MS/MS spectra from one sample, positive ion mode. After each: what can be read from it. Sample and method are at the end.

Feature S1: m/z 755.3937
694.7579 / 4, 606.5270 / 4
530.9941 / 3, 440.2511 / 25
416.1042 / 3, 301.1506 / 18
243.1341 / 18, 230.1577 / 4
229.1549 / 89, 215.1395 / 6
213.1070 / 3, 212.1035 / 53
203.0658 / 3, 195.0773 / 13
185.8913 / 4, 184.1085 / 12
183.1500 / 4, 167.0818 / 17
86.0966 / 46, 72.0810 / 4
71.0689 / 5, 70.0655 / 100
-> Likely formula C33H54N8O12 ([M+H]+, ion C33H55N8O12+). Class: Peptidomimetics. RT 4.1 min.
Peaks:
m/z 70.0655 C4H8N+
m/z 86.0966 C5H12N+
m/z 167.0818 C8H11N2O2+
m/z 183.1500 C10H19N2O+
m/z 184.1085 C8H14N3O2+
m/z 195.0773 C9H11N2O3+
m/z 212.1035 C9H14N3O3+
m/z 215.1395 C10H19N2O3+
m/z 229.1549 C11H21N2O3+
m/z 243.1341 C11H19N2O4+
Candidates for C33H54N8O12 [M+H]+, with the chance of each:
CCC(C)C(NC(=O)C1CCCN1C(=O)C(CC(N)=O)NC(=O)C1CCCN1C(=O)C(NC(=O)C(CC(=O)O)NC(=O)C(N)CO)C(C)CC)C(=O)O (in silico) 0.10
something else 0.90

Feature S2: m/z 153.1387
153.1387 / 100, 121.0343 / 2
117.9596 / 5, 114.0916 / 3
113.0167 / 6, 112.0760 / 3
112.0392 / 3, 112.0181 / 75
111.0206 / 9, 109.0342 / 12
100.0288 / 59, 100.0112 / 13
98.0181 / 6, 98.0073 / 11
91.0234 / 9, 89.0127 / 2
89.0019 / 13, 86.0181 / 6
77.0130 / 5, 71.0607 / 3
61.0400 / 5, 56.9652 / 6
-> Unknown. RT 5.3 min.

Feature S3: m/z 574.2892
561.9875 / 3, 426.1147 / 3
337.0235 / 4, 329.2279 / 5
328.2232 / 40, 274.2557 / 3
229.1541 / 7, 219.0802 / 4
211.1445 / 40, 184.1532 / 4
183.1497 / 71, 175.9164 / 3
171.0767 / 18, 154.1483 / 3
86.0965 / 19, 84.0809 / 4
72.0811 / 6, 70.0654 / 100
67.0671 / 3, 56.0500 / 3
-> Likely formula C25H43N5O8S ([M+H]+, ion C25H44N5O8S+). RT 4.2 min.
Peaks:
m/z 70.0654 C4H8N+
m/z 72.0811 C4H10N+
m/z 86.0965 C5H12N+
m/z 171.0767 C7H11N2O3+
m/z 183.1497 C10H19N2O+
m/z 211.1445 C11H19N2O2+
m/z 328.2232 C16H30N3O4+

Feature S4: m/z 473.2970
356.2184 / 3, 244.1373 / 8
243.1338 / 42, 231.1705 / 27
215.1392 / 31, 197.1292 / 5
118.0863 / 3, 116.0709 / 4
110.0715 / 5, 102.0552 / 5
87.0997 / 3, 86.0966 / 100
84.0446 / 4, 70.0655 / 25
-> Likely formula C22H40N4O7 ([M+H]+, ion C22H41N4O7+). RT 4.2 min.
Peaks:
m/z 70.0655 C4H8N+
m/z 86.0966 C5H12N+
m/z 102.0552 C4H8NO2+
m/z 110.0715 C5H8N3+
m/z 197.1292 C10H17N2O2+
m/z 215.1392 C10H19N2O3+
m/z 231.1705 C11H23N2O3+
m/z 243.1338 C11H19N2O4+

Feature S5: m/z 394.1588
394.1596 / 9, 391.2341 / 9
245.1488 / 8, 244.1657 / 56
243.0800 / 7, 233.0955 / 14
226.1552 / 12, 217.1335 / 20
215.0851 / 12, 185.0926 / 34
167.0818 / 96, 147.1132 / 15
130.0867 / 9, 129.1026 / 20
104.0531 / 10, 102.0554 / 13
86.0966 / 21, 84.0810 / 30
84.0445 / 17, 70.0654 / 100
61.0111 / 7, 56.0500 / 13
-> Ion formula C16H25N3NaO7+; adduct and structure open. Another ion of the same compound would help confirm this. RT 3.6 min.
Peaks:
m/z 56.0500 C3H6N+
m/z 70.0654 C4H8N+
m/z 84.0445 C4H6NO+
m/z 84.0810 C5H10N+
m/z 86.0966 C5H12N+
m/z 102.0554 C4H8NO2+
m/z 129.1026 C6H13N2O+
m/z 130.0867 C6H12NO2+
m/z 147.1132 C6H15N2O2+
m/z 167.0818 C8H11N2O2+
m/z 185.0926 C8H13N2O3+
m/z 217.1335 C13H17N2O+
m/z 226.1552 C11H20N3O2+
m/z 244.1657 C11H22N3O3+
m/z 394.1596 precursor

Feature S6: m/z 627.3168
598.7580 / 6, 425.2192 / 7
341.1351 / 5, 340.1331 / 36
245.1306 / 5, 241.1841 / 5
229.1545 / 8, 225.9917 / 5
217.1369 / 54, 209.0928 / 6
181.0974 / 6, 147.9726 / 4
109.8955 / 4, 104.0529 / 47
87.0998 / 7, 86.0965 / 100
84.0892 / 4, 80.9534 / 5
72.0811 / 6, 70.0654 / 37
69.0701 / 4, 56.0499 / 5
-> Likely formula C28H46N6O8S ([M+H]+, ion C28H47N6O8S+). Class: Polypeptides. RT 4.8 min.
Peaks:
m/z 56.0499 C3H6N+
m/z 69.0701 C5H9+
m/z 70.0654 C4H8N+
m/z 72.0811 C4H10N+
m/z 86.0965 C5H12N+
m/z 104.0529 C4H10NS+
m/z 181.0974 C9H13N2O2+
m/z 209.0928 C10H13N2O3+
m/z 217.1369 C10H21N2OS+
m/z 225.9917 C7H4N3O4S+
m/z 229.1545 C11H21N2O3+
Candidates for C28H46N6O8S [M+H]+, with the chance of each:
CCC(C)C(NC(=O)C(CCSC)NC(=O)C1CCCN1C(=O)C1CCC(=O)N1)C(=O)NCC(=O)NC(C(=O)O)C(C)C (in silico) 0.18
something else 0.82

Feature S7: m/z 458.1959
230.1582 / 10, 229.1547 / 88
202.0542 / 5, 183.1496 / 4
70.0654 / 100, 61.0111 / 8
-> Ion formula C20H32N3O7S+; adduct and structure open. Class: Carboxylic acids and derivatives. RT 5.1 min.
Peaks:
m/z 61.0111 C2H5S+
m/z 70.0654 C4H8N+
m/z 183.1496 C10H19N2O+
m/z 202.0542 C8H12NO3S+
m/z 229.1547 C11H21N2O3+

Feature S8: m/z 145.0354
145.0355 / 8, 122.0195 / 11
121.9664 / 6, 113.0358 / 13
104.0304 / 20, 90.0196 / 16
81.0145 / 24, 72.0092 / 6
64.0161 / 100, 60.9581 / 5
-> Unknown. RT 5.6 min.

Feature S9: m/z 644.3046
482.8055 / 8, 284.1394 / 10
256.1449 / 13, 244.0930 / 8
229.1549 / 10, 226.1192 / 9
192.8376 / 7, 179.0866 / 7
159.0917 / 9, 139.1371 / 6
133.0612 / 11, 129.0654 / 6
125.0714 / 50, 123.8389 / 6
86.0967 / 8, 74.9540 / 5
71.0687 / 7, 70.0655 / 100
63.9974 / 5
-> Likely formula C30H41N7O9 ([M+H]+, ion C30H42N7O9+). RT 3.8 min.
Peaks:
m/z 70.0655 C4H8N+
m/z 86.0967 C5H12N+
m/z 125.0714 C6H9N2O+
m/z 129.0654 C5H9N2O2+
m/z 133.0612 C4H9N2O3+
m/z 159.0917 C10H11N2+
m/z 179.0866 C14H11+
m/z 226.1192 C10H16N3O3+
m/z 229.1549 C11H21N2O3+
m/z 244.0930 C9H14N3O5+
m/z 256.1449 C15H18N3O+
m/z 284.1394 C16H18N3O2+

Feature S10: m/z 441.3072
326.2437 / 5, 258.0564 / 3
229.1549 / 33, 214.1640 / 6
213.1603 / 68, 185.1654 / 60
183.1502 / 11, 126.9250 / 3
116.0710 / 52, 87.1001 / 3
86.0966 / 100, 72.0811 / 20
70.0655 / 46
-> Likely formula C22H40N4O5 ([M+H]+, ion C22H41N4O5+). RT 4.4 min.
Peaks:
m/z 70.0655 C4H8N+
m/z 72.0811 C4H10N+
m/z 86.0966 C5H12N+
m/z 116.0710 C5H10NO2+
m/z 183.1502 C10H19N2O+
m/z 185.1654 C10H21N2O+
m/z 213.1603 C11H21N2O2+
m/z 229.1549 C11H21N2O3+
m/z 326.2437 C17H32N3O3+

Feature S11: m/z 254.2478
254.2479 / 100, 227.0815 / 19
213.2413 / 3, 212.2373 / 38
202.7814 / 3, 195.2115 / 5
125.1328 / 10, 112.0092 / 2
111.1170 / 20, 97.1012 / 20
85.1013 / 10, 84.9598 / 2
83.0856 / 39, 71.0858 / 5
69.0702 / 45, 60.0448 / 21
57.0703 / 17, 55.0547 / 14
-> Ion formula C16H32NO+; adduct and structure open. RT 6.1 min.
Peaks:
m/z 55.0547 C4H7+
m/z 57.0703 C4H9+
m/z 60.0448 C2H6NO+
m/z 69.0702 C5H9+
m/z 71.0858 C5H11+
m/z 83.0856 C6H11+
m/z 85.1013 C6H13+
m/z 97.1012 C7H13+
m/z 111.1170 C8H15+
m/z 125.1328 C9H17+
m/z 195.2115 C14H27+ (C2H5NO lost)
m/z 212.2373 C14H30N+ (C2H2O lost)
m/z 254.2479 precursor

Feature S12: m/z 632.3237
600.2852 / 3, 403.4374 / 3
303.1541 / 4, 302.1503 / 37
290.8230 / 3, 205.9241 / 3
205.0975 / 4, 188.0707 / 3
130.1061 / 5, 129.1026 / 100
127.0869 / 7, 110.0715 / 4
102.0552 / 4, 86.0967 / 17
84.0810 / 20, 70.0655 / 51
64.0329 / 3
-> Likely formula C30H45N7O6S ([M+H]+, ion C30H46N7O6S+). RT 3.6 min.
Peaks:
m/z 70.0655 C4H8N+
m/z 84.0810 C5H10N+
m/z 86.0967 C5H12N+
m/z 110.0715 C5H8N3+
m/z 127.0869 C6H11N2O+
m/z 129.1026 C6H13N2O+
m/z 205.0975 C11H13N2O2+
Candidates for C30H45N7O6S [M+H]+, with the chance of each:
CSCCC(NC(=O)C(C)N)C(=O)NC(CCCCN)C(=O)N1CCCC1C(=O)NC(Cc1c[nH]c2ccccc12)C(=O)O 0.49
something else 0.51

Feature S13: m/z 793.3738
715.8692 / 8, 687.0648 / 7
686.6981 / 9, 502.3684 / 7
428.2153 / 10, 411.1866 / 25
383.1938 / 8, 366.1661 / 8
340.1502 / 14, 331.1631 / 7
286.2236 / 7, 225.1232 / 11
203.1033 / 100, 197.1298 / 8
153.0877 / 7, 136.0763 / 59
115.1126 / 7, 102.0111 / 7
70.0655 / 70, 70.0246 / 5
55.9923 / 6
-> Likely formula C35H49N7O13 ([M+NH4]+, ion C35H53N8O13+). Class: Polypeptides. RT 4.1 min.
Peaks:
m/z 70.0655 C4H8N+
m/z 115.1126 C7H15O+
m/z 136.0763 C8H10NO+
m/z 197.1298 C10H17N2O2+
m/z 203.1033 C8H15N2O4+
m/z 225.1232 C11H17N2O3+
m/z 286.2236 C13H28N5O2+
m/z 340.1502 C15H22N3O6+
m/z 366.1661 C17H24N3O6+
Candidates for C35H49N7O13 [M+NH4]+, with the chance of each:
CC(C)CC(NC(=O)C1CCC(=O)N1)C(=O)NC(CC(=O)O)C(=O)NC(C)C(=O)NC(Cc1ccc(O)cc1)C(=O)N1CCCC1C(=O)NC(CO)C(=O)O (in silico) 0.11
something else 0.89

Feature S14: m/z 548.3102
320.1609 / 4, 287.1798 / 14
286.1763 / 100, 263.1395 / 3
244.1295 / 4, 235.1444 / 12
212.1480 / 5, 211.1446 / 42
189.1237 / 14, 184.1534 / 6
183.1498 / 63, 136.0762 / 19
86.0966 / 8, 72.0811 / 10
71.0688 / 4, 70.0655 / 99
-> Likely formula C27H41N5O7 ([M+H]+, ion C27H42N5O7+). Class: Polypeptides. RT 3.7 min.
Peaks:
m/z 70.0655 C4H8N+
m/z 72.0811 C4H10N+
m/z 86.0966 C5H12N+
m/z 136.0762 C8H10NO+
m/z 183.1498 C10H19N2O+
m/z 189.1237 C8H17N2O3+
m/z 211.1446 C11H19N2O2+
m/z 235.1444 C13H19N2O2+
m/z 286.1763 C13H24N3O4+
Candidates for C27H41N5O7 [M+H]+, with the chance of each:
CC(C)CC(NC(=O)C1CCCN1C(=O)C(NC(=O)C(N)Cc1ccc(O)cc1)C(C)C)C(=O)NCC(=O)O (in silico) 0.07
CCC(C)C(NC(=O)C1CCCN1C(=O)C(NC(=O)C(N)Cc1ccc(O)cc1)C(C)C)C(=O)NCC(=O)O (in silico) 0.04
something else 0.89

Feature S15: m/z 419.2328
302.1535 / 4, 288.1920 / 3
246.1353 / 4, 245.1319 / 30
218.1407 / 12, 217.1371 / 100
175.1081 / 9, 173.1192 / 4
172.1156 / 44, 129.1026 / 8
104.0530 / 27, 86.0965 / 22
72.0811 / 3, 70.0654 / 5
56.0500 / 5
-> Likely formula C18H34N4O5S ([M+H]+, ion C18H35N4O5S+). Class: Polypeptides. RT 3.8 min.
Peaks:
m/z 56.0500 C3H6N+
m/z 70.0654 C4H8N+
m/z 86.0965 C5H12N+
m/z 104.0530 C4H10NS+
m/z 129.1026 C6H13N2O+
m/z 172.1156 C9H18NS+
m/z 175.1081 C7H15N2O3+
m/z 217.1371 C10H21N2OS+
m/z 245.1319 C11H21N2O2S+
m/z 302.1535 C13H24N3O3S+
Candidates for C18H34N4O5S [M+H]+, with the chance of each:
CSCCC(N)C(=O)NC(CC(C)C)C(=O)NCC(=O)NC(C(=O)O)C(C)C (in silico) 0.07
CCC(C)C(NC(=O)C(N)CCSC)C(=O)NCC(=O)NC(C(=O)O)C(C)C (in silico) 0.05
something else 0.88

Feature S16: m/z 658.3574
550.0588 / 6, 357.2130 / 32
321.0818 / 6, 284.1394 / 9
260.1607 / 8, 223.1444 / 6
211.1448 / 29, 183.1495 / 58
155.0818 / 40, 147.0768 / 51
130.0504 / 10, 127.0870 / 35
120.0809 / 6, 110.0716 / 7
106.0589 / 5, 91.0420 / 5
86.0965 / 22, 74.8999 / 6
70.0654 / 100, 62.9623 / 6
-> Likely formula C32H47N7O8 ([M+H]+, ion C32H48N7O8+). RT 4.2 min.
Peaks:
m/z 70.0654 C4H8N+
m/z 86.0965 C5H12N+
m/z 110.0716 C5H8N3+
m/z 120.0809 C8H10N+
m/z 127.0870 C6H11N2O+
m/z 130.0504 C5H8NO3+
m/z 147.0768 C5H11N2O3+
m/z 155.0818 C7H11N2O2+
m/z 183.1495 C10H19N2O+
m/z 211.1448 C11H19N2O2+
m/z 223.1444 C12H19N2O2+
m/z 260.1607 C11H22N3O4+
m/z 284.1394 C16H18N3O2+
m/z 357.2130 C16H29N4O5+

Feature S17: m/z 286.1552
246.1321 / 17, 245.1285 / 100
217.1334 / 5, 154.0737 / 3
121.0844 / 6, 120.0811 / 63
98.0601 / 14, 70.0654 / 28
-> Ion formula probably C16H20N3O2+. RT 4.3 min.
Peaks:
m/z 70.0654 C4H8N+
m/z 98.0601 C5H8NO+
m/z 120.0811 C8H10N+
m/z 217.1334 C13H17N2O+ (C3H3NO lost)
m/z 245.1285 C14H17N2O2+ (C2H3N lost)

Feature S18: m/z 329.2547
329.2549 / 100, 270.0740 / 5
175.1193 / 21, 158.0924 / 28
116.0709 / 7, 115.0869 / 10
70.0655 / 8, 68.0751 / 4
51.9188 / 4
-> Likely formula C16H32N4O3 ([M+H]+, ion C16H33N4O3+). Class: Carboxylic acids and derivatives. RT 5.8 min.
Peaks:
m/z 70.0655 C4H8N+
m/z 115.0869 C5H11N2O+
m/z 116.0709 C5H10NO2+
m/z 158.0924 C6H12N3O2+
m/z 175.1193 C6H15N4O2+
m/z 329.2549 precursor

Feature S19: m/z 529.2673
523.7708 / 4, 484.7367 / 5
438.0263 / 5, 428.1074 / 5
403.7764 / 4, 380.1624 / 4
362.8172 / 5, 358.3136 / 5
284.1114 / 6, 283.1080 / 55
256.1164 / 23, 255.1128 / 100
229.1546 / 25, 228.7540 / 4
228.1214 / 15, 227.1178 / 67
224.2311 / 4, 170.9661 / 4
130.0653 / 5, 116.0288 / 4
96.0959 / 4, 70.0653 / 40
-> Unassigned. RT 5.9 min.

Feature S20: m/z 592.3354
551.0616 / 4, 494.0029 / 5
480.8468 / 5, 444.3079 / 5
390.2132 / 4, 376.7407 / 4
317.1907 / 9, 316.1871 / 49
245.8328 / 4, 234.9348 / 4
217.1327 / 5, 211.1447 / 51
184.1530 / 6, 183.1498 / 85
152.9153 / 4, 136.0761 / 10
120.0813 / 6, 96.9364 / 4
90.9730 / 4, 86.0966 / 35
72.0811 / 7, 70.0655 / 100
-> Likely formula C29H45N5O8 ([M+H]+, ion C29H46N5O8+). Class: Polypeptides. RT 3.8 min.
Peaks:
m/z 70.0655 C4H8N+
m/z 72.0811 C4H10N+
m/z 86.0966 C5H12N+
m/z 120.0813 C8H10N+
m/z 136.0761 C8H10NO+
m/z 183.1498 C10H19N2O+
m/z 211.1447 C11H19N2O2+
m/z 316.1871 C14H26N3O5+
m/z 444.3079 C22H42N3O6+
Candidates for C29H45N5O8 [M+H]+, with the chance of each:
Gluten exorphin C, CCC(C)C(NC(=O)C1CCCN1C(=O)C(N)Cc1ccc(O)cc1)C(=O)NC(CO)C(=O)NC(CC(C)C)C(=O)O 0.14
CCC(C)C(NC(=O)C1CCCN1C(=O)C(NC(=O)C(N)Cc1ccc(O)cc1)C(C)C)C(=O)NC(C(=O)O)C(C)O (in silico) 0.03
something else 0.83

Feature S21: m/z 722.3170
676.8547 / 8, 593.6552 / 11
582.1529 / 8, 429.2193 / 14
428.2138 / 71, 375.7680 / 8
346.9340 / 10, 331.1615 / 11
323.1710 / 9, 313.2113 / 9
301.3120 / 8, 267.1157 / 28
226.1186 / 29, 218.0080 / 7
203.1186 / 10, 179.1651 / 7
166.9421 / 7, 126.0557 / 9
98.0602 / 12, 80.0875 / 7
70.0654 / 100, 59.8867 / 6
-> Likely formula C32H47N7O10S ([M+H]+, ion C32H48N7O10S+). RT 3.6 min.
Peaks:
m/z 70.0654 C4H8N+
m/z 98.0602 C5H8NO+
m/z 126.0557 C6H8NO2+
m/z 203.1186 C12H15N2O+
m/z 226.1186 C10H16N3O3+
m/z 301.3120 C19H41O2+
Candidates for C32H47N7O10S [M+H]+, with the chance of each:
CS(=O)CCC(N)C(=O)NC(Cc1ccccc1)C(=O)N1CCCC1C(=O)N1CCCC1C(=O)NC(CCC(N)=O)C(=O)NC(CO)C(=O)O (in silico) 0.15
something else 0.85

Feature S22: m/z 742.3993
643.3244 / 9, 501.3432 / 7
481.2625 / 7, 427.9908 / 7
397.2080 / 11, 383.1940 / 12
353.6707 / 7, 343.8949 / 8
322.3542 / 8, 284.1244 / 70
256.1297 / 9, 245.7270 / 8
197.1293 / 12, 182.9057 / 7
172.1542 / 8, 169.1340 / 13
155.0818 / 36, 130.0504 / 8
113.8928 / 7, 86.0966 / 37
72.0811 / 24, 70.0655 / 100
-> Likely formula C33H55N7O12 ([M+H]+, ion C33H56N7O12+). RT 3.6 min.
Peaks:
m/z 70.0655 C4H8N+
m/z 72.0811 C4H10N+
m/z 86.0966 C5H12N+
m/z 130.0504 C5H8NO3+
m/z 155.0818 C7H11N2O2+
m/z 169.1340 C9H17N2O+
m/z 197.1293 C10H17N2O2+
m/z 256.1297 C11H18N3O4+
m/z 284.1244 C12H18N3O5+
m/z 383.1940 C17H27N4O6+
m/z 481.2625 C18H37N6O9+

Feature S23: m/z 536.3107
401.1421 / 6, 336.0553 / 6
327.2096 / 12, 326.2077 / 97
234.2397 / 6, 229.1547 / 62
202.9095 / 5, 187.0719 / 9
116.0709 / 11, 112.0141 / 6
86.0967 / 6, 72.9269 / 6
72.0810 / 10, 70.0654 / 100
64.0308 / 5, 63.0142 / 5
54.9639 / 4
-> Likely formula C26H41N5O7 ([M+H]+, ion C26H42N5O7+). Class: Polypeptides. RT 5.2 min.
Peaks:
m/z 70.0654 C4H8N+
m/z 72.0810 C4H10N+
m/z 86.0967 C5H12N+
m/z 112.0141 C3H2N3O2+
m/z 116.0709 C5H10NO2+
m/z 187.0719 C7H11N2O4+
m/z 229.1547 C11H21N2O3+
m/z 326.2077 C16H28N3O4+
Candidates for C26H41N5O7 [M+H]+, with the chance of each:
CC(C)CC(NC(=O)C1CCCN1C(=O)C1CCCN1C(=O)C(NC(=O)C1CCC(=O)N1)C(C)C)C(=O)O (in silico) 0.08
CCC(C)C(NC(=O)C1CCCN1C(=O)C1CCCN1C(=O)C(NC(=O)C1CCC(=O)N1)C(C)C)C(=O)O (in silico) 0.05
something else 0.87

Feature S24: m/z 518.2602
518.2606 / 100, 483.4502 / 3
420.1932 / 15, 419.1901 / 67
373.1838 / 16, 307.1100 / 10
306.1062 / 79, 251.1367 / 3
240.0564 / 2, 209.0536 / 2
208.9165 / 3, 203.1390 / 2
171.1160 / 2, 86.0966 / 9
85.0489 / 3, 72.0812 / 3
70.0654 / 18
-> Likely formula C23H37N5O7 ([M+Na]+, ion C23H37N5NaO7+). Class: Polypeptides. RT 4.1 min.
Peaks:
m/z 70.0654 C4H8N+
m/z 86.0966 C5H12N+
m/z 373.1838 C17H26N4NaO4+
m/z 419.1901 C18H28N4NaO6+ (C5H9NO lost)
m/z 518.2606 precursor
Candidates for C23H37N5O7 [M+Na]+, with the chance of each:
CCC(C)C(NC(=O)C1CCCN1C(=O)CNC(=O)C1CCC(=O)N1)C(=O)NC(C(=O)O)C(C)C (in silico) 0.15
CC(C)CC(NC(=O)C1CCCN1C(=O)CNC(=O)C1CCC(=O)N1)C(=O)NC(C(=O)O)C(C)C (in silico) 0.07
something else 0.78

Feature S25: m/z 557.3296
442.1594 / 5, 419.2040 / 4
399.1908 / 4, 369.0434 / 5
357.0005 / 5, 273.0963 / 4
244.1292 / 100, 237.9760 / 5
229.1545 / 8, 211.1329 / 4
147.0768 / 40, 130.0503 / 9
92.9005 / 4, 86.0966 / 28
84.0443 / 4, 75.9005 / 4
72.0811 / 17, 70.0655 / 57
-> Likely formula C25H44N6O8 ([M+H]+, ion C25H45N6O8+). Class: Polypeptides. RT 3.8 min.
Peaks:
m/z 70.0655 C4H8N+
m/z 72.0811 C4H10N+
m/z 86.0966 C5H12N+
m/z 130.0503 C5H8NO3+
m/z 147.0768 C5H11N2O3+
m/z 211.1329 C12H19O3+
m/z 229.1545 C11H21N2O3+
m/z 244.1292 C10H18N3O4+
m/z 399.1908 C22H27N2O5+

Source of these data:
Organism: Staphylococcus aureus
Mass spectrometer: Q Exactive
Preparation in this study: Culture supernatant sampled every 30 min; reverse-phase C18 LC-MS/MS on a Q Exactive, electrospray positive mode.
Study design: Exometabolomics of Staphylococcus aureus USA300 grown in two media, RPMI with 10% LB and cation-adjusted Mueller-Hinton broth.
Medium: cation-adjusted Mueller-Hinton broth
Time: 120 min
Strain: USA300
Material: culture supernatant
Method: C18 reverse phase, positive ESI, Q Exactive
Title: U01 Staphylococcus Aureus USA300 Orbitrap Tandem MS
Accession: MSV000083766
